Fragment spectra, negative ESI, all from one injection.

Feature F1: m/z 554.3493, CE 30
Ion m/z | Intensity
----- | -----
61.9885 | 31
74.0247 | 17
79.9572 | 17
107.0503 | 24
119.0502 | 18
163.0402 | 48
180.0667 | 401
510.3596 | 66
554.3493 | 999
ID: [M-H]- of C33H49NO6: Tyr-DCA, CC(CCC(=O)NC(Cc1ccc(O)cc1)C(=O)O)C1CCC2C3CCC4CC(O)CCC4(C)C3CC(O)C12C, or an isomer much like it. Class: Steroids and steroid derivatives. Retention 745 s.
Annotated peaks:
  m/z 74.0247 C2H4NO2-
  m/z 107.0503 C7H7O-
  m/z 119.0502 C8H7O-
  m/z 163.0402 C9H7O3-
  m/z 180.0667 C9H10NO3-
  m/z 510.3596 C32H48NO4- (CO2 lost)
  m/z 554.3493 C33H48NO6- precursor
Candidates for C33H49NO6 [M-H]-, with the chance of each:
  Tyr-DCA, CC(CCC(=O)NC(Cc1ccc(O)cc1)C(=O)O)C1CCC2C3CCC4CC(O)CCC4(C)C3CC(O)C12C (0.08)
  Tyr-CDCA, CC(CCC(=O)NC(Cc1ccc(O)cc1)C(=O)O)C1CCC2C3C(O)CC4CC(O)CCC4(C)C3CCC12C (0.04)
  other (0.88)

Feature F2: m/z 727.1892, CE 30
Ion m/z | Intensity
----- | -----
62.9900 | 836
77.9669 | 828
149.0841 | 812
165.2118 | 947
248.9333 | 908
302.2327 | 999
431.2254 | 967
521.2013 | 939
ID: Not annotated. Retention 747 s.

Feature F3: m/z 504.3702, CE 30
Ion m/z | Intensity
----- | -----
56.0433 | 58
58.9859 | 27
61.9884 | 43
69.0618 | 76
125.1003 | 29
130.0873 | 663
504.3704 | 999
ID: Likely formula C30H51NO5 ([M-H]-, ion C30H50NO5-). Class: Steroids and steroid derivatives. Retention 749 s.
Annotated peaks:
  m/z 130.0873 C6H12NO2-
  m/z 504.3704 C30H50NO5- precursor
Candidates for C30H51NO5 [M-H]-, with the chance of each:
  CC(CCC(=O)NCCCCCC(=O)O)C1CCC2C3C(O)CC4CC(O)CCC4(C)C3CCC12C (0.13)
  Ile-CDCA, CCC(C)C(NC(=O)CCC(C)C1CCC2C3C(O)CC4CC(O)CCC4(C)C3CCC12C)C(=O)O (0.07)
  leucinodeoxycholic acid, CC(C)CC(NC(=O)CCC(C)C1CCC2C3CCC4CC(O)CCC4(C)C3CC(O)C12C)C(=O)O (0.05)
  Leucine conjugated chenodeoxycholic acid, CC(C)CC(NC(=O)CCC(C)C1CCC2C3C(O)CC4CC(O)CCC4(C)C3CCC12C)C(=O)O (0.04)
  CC(C)CC(NC(=O)CCC(C)C1CCC2C3CC(O)C4CC(O)CCC4(C)C3CCC12C)C(=O)O (in silico) (0.03)
  other (0.68)

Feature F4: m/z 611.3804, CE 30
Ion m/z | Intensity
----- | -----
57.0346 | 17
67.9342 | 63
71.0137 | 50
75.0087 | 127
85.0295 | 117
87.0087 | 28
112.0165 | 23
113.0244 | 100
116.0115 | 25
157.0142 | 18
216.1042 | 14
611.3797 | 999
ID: Ion formula probably C33H55O10-. Retention 749 s.
Annotated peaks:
  m/z 57.0346 C3H5O-
  m/z 71.0137 C3H3O2-
  m/z 75.0087 C2H3O3-
  m/z 85.0295 C4H5O2-
  m/z 87.0087 C3H3O3-
  m/z 112.0165 C5H4O3-•
  m/z 113.0244 C5H5O3-
  m/z 157.0142 C6H5O5-
  m/z 611.3797 C33H55O10- precursor
Candidates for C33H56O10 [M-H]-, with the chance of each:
  cholestane-3,7,12,25-tetrol-3-glucuronide, CC(CCCC(C)(C)O)C1CCC2C3C(O)CC4CC(OC5OC(C(=O)O)C(O)C(O)C5O)CCC4(C)C3CC(O)C12C (0.14)
  CC(C)C(CCC(C)C1CC(O)C2C3CC(O)C4CC(O)CCC4(C)C3CCC12C)OC1OC(C(=O)O)C(O)C(O)C1O (in silico) (0.06)
  other (0.80)

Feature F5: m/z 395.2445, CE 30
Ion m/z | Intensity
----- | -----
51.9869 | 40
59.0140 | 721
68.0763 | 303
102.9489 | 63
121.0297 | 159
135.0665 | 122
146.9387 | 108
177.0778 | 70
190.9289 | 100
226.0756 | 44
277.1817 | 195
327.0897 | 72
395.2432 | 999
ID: Ion formula C22H35O6-; adduct and structure open. Retention 751 s.
Annotated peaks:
  m/z 59.0140 C2H3O2-
  m/z 121.0297 C7H5O2-
  m/z 135.0665 C5H11O4-
  m/z 277.1817 C17H25O3-
  m/z 395.2432 C22H35O6- precursor

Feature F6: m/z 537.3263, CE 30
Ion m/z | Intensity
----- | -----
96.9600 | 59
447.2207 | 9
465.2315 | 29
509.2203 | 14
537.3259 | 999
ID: Ion formula C30H49O6S-; adduct and structure open. Retention 755 s.
Annotated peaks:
  m/z 96.9600 HO4S-
  m/z 465.2315 C25H37O6S- (C5H12 lost)
  m/z 537.3259 C30H49O6S- precursor

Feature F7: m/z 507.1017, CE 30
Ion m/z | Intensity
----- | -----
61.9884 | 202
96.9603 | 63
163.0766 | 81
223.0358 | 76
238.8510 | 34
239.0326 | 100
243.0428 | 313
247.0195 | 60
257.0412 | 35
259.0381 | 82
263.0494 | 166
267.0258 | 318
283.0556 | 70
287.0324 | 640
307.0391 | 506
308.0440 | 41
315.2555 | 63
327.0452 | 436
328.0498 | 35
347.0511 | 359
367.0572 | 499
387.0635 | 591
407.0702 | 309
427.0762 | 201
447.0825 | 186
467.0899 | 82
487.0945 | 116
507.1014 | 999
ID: Unassigned. Retention 755 s.

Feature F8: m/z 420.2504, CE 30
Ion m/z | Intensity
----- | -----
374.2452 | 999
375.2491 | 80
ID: Ion formula probably C22H34N3O5-. Retention 758 s.
Annotated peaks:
  m/z 374.2452 C21H32N3O3- (CH2O2 lost)

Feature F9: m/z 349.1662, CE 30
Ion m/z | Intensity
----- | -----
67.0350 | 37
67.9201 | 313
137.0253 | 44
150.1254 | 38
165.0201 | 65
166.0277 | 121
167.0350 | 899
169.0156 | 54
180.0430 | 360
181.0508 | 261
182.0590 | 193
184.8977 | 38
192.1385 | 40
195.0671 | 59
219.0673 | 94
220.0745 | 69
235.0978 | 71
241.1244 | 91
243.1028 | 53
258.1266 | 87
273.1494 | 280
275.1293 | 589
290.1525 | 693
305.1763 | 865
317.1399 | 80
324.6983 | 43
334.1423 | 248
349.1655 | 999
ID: Ion formula C19H25O6-; adduct and structure open. Class: Prenol lipids. Retention 761 s.
Annotated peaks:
  m/z 137.0253 C7H5O3-
  m/z 165.0201 C8H5O4-
  m/z 166.0277 C8H6O4-•
  m/z 167.0350 C8H7O4-
  m/z 180.0430 C9H8O4-•
  m/z 181.0508 C9H9O4-
  m/z 182.0590 C9H10O4-•
  m/z 195.0671 C10H11O4-
  m/z 235.0978 C13H15O4-
  m/z 243.1028 C15H15O3-
  m/z 273.1494 C17H21O3- (C2H4O3 lost)
  m/z 275.1293 C16H19O4- (C3H6O2 lost)
  m/z 290.1525 C17H22O4-•
  m/z 305.1763 C18H25O4- (CO2 lost)
  m/z 317.1399 C18H21O5- (CH4O lost)
  m/z 334.1423 C18H22O6-•
  m/z 349.1655 C19H25O6- precursor

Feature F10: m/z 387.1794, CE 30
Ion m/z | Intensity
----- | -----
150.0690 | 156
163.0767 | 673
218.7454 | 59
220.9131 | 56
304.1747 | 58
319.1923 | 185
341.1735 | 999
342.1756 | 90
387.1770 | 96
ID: Ion formula C20H28NaO6-; adduct and structure open. This ion alone may not settle the call. Retention 765 s.
Annotated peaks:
  m/z 150.0690 C9H10O2-•
  m/z 163.0767 C10H11O2-
  m/z 319.1923 C19H27O4- (CHNaO2 lost)
  m/z 341.1735 C19H26NaO4- (CH2O2 lost)
  m/z 387.1770 C20H28NaO6- precursor

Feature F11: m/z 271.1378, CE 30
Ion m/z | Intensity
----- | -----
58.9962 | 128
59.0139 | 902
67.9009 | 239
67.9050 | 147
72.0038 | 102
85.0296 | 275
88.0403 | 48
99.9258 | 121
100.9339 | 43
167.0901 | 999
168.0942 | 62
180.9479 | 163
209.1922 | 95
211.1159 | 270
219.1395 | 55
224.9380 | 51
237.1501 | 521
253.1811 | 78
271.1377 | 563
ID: Level 4: C14H23O3S-. Retention 766 s.
Annotated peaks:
  m/z 58.9962 C2H3S-
  m/z 59.0139 C2H3O2-
  m/z 85.0296 C4H5O2-
  m/z 167.0901 C10H15S-
  m/z 211.1159 C12H19OS- (C2H4O2 lost)
  m/z 219.1395 C14H19O2- (H4OS lost)
  m/z 237.1501 C14H21O3- (H2S lost)
  m/z 271.1377 C14H23O3S- precursor

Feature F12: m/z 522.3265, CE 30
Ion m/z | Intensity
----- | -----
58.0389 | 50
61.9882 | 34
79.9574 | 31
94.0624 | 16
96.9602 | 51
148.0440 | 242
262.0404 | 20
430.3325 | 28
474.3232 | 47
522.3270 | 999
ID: Ion formula C29H48NO5S-; adduct and structure open. Class: Steroids and steroid derivatives. Retention 766 s.
Annotated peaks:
  m/z 96.9602 HO4S-
  m/z 148.0440 C5H10NO2S-
  m/z 430.3325 C27H44NO3- (C2H4O2S lost)
  m/z 474.3232 C28H44NO5- (CH4S lost)
  m/z 522.3270 C29H48NO5S- precursor

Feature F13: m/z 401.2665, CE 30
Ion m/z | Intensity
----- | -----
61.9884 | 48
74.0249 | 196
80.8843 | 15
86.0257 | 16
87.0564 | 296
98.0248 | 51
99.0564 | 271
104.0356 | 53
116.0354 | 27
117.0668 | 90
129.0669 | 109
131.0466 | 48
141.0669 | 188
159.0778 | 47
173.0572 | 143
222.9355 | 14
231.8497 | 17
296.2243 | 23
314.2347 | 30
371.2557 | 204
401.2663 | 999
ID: Ion formula C20H37N2O6-; adduct and structure open. Class: Carboxylic acids and derivatives. Retention 767 s.
Annotated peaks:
  m/z 74.0249 C2H4NO2-
  m/z 86.0257 C3H4NO2-
  m/z 87.0564 C3H7N2O-
  m/z 98.0248 C4H4NO2-
  m/z 99.0564 C4H7N2O-
  m/z 104.0356 C3H6NO3-
  m/z 116.0354 C4H6NO3-
  m/z 117.0668 C4H9N2O2-
  m/z 129.0669 C5H9N2O2-
  m/z 131.0466 C4H7N2O3-
  m/z 141.0669 C6H9N2O2-
  m/z 159.0778 C6H11N2O3-
  m/z 173.0572 C6H9N2O4-
  m/z 371.2557 C19H35N2O5- (CH2O lost)
  m/z 401.2663 C20H37N2O6- precursor

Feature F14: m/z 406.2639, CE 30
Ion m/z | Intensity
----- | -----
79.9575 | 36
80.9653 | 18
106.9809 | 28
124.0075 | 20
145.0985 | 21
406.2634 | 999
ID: Likely formula C20H41NO5S ([M-H]-, ion C20H40NO5S-). Class: Fatty Acyls. Retention 768 s.
Annotated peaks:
  m/z 80.9653 HO3S-
  m/z 106.9809 C2H3O3S-
  m/z 124.0075 C2H6NO3S-
  m/z 406.2634 C20H40NO5S- precursor
Candidates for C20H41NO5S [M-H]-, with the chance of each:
  CCCCCCC(O)CCCCCCCCCCC(=O)NCCS(=O)(=O)O (in silico) (0.05)
  CCCCCCCCC(O)CCCCCCCCC(=O)NCCS(=O)(=O)O (in silico) (0.03)
  CCCCCCCCCC(O)CCCCCCCC(=O)NCCS(=O)(=O)O (in silico) (0.03)
  other (0.89)

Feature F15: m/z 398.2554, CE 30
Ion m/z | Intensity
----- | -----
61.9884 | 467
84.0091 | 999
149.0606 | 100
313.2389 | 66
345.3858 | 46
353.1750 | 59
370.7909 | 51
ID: Precursor ion composition C21H36NO6-; no structure assigned. Retention 768 s.
Annotated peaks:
  m/z 84.0091 C3H2NO2-
  m/z 149.0606 C9H9O2-
  m/z 313.2389 C18H33O4- (C3H3NO2 lost)

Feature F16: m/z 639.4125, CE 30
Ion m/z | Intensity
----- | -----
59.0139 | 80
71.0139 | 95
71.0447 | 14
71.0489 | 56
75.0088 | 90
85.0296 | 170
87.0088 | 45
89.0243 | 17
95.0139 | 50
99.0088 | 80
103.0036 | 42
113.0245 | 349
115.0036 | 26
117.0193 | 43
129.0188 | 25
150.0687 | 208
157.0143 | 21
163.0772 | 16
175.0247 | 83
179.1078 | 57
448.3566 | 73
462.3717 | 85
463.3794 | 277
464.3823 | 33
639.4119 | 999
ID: Ion formula C35H59O10-; adduct and structure open. Retention 771 s.
Annotated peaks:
  m/z 59.0139 C2H3O2-
  m/z 71.0139 C3H3O2-
  m/z 75.0088 C2H3O3-
  m/z 85.0296 C4H5O2-
  m/z 87.0088 C3H3O3-
  m/z 89.0243 C3H5O3-
  m/z 95.0139 C5H3O2-
  m/z 99.0088 C4H3O3-
  m/z 103.0036 C3H3O4-
  m/z 113.0245 C5H5O3-
  m/z 115.0036 C4H3O4-
  m/z 117.0193 C4H5O4-
  m/z 129.0188 C5H5O4-
  m/z 150.0687 C9H10O2-•
  m/z 157.0143 C6H5O5-
  m/z 163.0772 C10H11O2-
  m/z 175.0247 C6H7O6-
  m/z 179.1078 C11H15O2-
  m/z 448.3566 C28H48O4-•
  m/z 462.3717 C29H50O4-•
  m/z 463.3794 C29H51O4-
  m/z 639.4119 C35H59O10- precursor

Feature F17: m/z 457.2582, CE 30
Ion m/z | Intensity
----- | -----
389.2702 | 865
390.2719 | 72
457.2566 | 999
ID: Ion formula C25H38NaO6-; adduct and structure open. This ion alone may not settle the call. Retention 772 s.
Annotated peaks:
  m/z 389.2702 C24H37O4- (CHNaO2 lost)
  m/z 457.2566 C25H38NaO6- precursor

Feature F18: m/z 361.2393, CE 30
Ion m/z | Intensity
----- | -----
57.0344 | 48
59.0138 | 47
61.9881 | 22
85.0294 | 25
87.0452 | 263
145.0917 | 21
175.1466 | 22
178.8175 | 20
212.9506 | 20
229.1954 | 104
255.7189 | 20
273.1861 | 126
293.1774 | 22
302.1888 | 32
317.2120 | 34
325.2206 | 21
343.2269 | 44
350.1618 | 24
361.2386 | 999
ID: Ion formula C22H33O4-; adduct and structure open. Class: Fatty Acyls. Retention 773 s.
Annotated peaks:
  m/z 57.0344 C3H5O-
  m/z 59.0138 C2H3O2-
  m/z 85.0294 C4H5O2-
  m/z 87.0452 C4H7O2-
  m/z 229.1954 C17H25-
  m/z 273.1861 C18H25O2- (C4H8O2 lost)
  m/z 302.1888 C19H26O3-•
  m/z 317.2120 C20H29O3- (C2H4O lost)
  m/z 343.2269 C22H31O3- (H2O lost)
  m/z 361.2386 C22H33O4- precursor

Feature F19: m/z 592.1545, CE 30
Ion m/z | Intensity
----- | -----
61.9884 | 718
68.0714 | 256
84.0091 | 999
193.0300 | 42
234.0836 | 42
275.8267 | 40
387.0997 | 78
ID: Not annotated. Retention 773 s.

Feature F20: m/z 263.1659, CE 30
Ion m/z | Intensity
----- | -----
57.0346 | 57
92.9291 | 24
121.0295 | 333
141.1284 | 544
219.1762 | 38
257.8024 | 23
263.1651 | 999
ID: Ion formula C16H23O3-; adduct and structure open. Class: Phenols. Retention 775 s.
Annotated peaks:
  m/z 57.0346 C3H5O-
  m/z 121.0295 C7H5O2-
  m/z 141.1284 C9H17O-
  m/z 219.1762 C15H23O- (CO2 lost)
  m/z 263.1651 C16H23O3- precursor

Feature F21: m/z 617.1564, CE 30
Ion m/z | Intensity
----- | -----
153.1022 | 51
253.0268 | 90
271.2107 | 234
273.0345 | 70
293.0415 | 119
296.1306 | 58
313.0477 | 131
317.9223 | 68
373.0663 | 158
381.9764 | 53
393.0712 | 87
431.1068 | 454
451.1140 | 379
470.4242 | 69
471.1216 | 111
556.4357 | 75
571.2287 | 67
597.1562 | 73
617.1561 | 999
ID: Unknown. Retention 778 s.

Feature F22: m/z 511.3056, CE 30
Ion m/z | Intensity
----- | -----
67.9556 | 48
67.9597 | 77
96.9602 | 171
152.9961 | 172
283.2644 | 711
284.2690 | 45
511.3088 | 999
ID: Level 3: LPG 18:0 | C24H49O9P | [M-H]-. Retention 780 s.
Annotated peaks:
  m/z 152.9961 C3H6O5P-
  m/z 283.2644 C18H35O2-
  m/z 511.3088 C24H48O9P- precursor

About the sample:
Mass spectrometer: Thermo Scientific Q Exactive Plus
